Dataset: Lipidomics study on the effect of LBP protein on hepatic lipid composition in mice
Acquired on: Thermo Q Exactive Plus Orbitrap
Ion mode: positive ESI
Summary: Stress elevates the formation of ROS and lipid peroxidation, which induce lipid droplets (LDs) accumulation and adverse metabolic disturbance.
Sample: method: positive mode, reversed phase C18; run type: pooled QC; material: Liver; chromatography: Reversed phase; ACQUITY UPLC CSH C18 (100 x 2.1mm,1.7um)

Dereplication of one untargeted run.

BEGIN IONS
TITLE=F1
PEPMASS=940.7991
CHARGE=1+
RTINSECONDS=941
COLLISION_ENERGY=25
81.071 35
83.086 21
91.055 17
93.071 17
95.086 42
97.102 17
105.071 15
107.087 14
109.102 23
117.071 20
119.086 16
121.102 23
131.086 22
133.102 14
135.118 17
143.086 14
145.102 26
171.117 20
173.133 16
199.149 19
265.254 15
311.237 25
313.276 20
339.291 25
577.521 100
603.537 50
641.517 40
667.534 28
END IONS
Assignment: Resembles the [M+NH4]+ spectrum of TG 56:6 (m/z 924.8015); the precursor differs by +O. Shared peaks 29, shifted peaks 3. That gives C59H102O7 ([M+NH4]+). The formula is firmer than the structure.
Peak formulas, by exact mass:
91.055 = C7H7+
93.071 = C7H9+
95.086 = C7H11+
97.102 = C7H13+
105.071 = C8H9+
107.087 = C8H11+
109.102 = C8H13+
117.071 = C9H9+
119.086 = C9H11+
131.086 = C10H11+
133.102 = C10H13+
135.118 = C10H15+
145.102 = C11H13+
171.117 = C13H15+
173.133 = C13H17+
265.254 = C18H33O+
313.276 = C19H37O3+
339.291 = C21H39O3+
603.537 = C39H71O4+
641.517 = C41H69O5+
667.534 = C43H71O5+

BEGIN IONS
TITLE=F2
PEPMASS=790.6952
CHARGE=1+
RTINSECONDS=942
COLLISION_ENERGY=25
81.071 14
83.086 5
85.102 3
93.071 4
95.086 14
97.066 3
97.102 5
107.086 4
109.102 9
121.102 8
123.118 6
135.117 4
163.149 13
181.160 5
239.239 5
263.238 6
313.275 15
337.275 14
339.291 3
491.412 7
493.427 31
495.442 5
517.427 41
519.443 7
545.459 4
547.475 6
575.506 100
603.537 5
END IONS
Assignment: triacylglycerol; TG 46:3; C49H88O6; [M+NH4]+.
Peak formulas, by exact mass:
81.071 = C6H9+
83.086 = C6H11+
95.086 = C7H11+
97.102 = C7H13+
107.086 = C8H11+
109.102 = C8H13+
123.118 = C9H15+
135.117 = C10H15+
163.149 = C12H19+
181.160 = C12H21O+
239.239 = C16H31O+
263.238 = C18H31O+
491.412 = C31H55O4+
493.427 = C31H57O4+
517.427 = C33H57O4+
547.475 = C35H63O4+

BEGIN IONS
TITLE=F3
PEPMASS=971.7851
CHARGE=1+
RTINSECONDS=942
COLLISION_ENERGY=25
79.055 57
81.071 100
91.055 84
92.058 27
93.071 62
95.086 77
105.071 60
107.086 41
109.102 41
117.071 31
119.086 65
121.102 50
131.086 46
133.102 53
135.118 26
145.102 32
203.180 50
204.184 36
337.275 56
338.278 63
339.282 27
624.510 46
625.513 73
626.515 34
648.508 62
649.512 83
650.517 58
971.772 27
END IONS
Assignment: The ion is C62H103N2O6+. This ion alone may not settle the call.
Peak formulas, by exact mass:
79.055 = C6H7+
81.071 = C6H9+
91.055 = C7H7+
93.071 = C7H9+
95.086 = C7H11+
105.071 = C8H9+
107.086 = C8H11+
109.102 = C8H13+
117.071 = C9H9+
119.086 = C9H11+
131.086 = C10H11+
133.102 = C10H13+
135.118 = C10H15+
145.102 = C11H13+
203.180 = C15H23+
337.275 = C21H37O3+
624.510 = C36H68N2O6+•
625.513 = C43H65N2O+
649.512 = C42H67NO4+•
